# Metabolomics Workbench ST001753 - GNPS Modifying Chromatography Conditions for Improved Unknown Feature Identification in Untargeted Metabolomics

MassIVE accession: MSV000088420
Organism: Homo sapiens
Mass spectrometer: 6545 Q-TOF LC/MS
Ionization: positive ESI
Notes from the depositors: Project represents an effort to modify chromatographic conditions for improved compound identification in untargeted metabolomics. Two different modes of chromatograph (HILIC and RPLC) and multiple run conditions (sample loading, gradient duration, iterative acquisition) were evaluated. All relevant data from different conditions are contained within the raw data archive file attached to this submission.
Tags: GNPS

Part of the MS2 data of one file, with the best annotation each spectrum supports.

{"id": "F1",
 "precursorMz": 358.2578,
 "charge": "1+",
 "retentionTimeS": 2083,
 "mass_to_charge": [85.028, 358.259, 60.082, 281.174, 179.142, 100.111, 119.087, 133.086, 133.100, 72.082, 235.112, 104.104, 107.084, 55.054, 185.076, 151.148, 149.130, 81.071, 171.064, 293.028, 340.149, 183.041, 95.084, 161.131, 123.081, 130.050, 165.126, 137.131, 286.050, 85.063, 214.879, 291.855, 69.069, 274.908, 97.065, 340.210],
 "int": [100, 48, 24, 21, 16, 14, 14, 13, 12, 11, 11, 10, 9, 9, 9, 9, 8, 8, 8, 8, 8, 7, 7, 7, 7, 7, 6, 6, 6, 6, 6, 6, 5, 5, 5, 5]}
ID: Assigned ions: 281.174 C16H25O4+, 179.142 C12H19O+, 100.111 C6H14N+, 85.028 C4H5O2+. acylcarnitine; CAR 12:1;O; C19H35NO5; [M+H]+.

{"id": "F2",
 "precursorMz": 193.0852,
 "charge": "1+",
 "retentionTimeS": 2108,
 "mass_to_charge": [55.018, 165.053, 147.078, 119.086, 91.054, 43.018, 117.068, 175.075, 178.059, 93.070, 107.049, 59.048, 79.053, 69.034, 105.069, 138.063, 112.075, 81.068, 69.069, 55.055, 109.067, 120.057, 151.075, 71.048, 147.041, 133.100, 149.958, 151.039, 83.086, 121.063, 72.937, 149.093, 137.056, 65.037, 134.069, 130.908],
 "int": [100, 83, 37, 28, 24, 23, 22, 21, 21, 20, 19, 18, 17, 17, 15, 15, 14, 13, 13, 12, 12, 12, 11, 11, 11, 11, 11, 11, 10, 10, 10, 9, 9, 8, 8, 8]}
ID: Assigned ions: 165.053 C9H9O3+, 119.086 C9H11+, 91.054 C7H7+, 55.018 C3H3O+. The ion is C11H13O3+.

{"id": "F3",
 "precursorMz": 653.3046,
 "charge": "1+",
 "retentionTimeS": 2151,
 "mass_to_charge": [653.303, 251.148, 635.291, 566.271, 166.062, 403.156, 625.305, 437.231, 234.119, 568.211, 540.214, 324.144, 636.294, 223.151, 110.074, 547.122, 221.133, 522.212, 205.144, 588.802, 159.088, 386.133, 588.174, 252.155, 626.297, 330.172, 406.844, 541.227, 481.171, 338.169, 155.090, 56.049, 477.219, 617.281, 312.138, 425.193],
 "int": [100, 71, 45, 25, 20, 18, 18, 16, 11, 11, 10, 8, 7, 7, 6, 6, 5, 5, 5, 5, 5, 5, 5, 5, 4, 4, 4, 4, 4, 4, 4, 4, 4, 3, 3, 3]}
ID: Fragments: 635.291 C31H39N8O7+, 566.271 C28H36N7O6+, 403.156 C14H23N6O8+, 251.148 C11H23O6+, 234.119 C7H16N5O4+, 166.062 C7H8N3O2+. Likely formula C31H40N8O8 ([M+H]+, ion C31H41N8O8+). Class: Carboxylic acids and derivatives.
Structure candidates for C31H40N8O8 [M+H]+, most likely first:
- 0.11 CCC(C)C1NC(=O)C(Cc2cnc[nH]2)NC(=O)C(Cc2c[nH]c3ccccc23)NC(=O)C(CCC(=O)O)NC(=O)C(CO)NC1=O (in silico)
- 0.05 CC(C)CC1NC(=O)C(Cc2cnc[nH]2)NC(=O)C(Cc2c[nH]c3ccccc23)NC(=O)C(CCC(=O)O)NC(=O)C(CO)NC1=O (in silico)
- 0.84 other
